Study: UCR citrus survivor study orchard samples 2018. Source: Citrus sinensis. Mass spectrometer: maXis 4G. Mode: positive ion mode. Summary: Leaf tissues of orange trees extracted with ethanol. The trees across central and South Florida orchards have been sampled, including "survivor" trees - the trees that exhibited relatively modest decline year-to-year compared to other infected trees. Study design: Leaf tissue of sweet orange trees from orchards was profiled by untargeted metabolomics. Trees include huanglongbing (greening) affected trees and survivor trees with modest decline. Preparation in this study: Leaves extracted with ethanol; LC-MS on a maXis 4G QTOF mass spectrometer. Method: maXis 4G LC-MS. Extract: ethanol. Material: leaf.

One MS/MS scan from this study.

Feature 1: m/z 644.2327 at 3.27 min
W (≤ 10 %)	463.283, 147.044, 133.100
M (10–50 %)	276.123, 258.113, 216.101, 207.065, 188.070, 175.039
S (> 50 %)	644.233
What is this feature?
The ion is C32H38NO13+.
Peaks: 133.100 C10H13+ | 147.044 C9H7O2+ | 175.039 C10H7O3+ | 188.070 C11H10NO2+ | 207.065 C11H11O4+ | 216.101 C13H14NO2+ | 258.113 C15H16NO3+ | 276.123 C15H18NO4+ | 644.233 C32H38NO13+ (precursor)
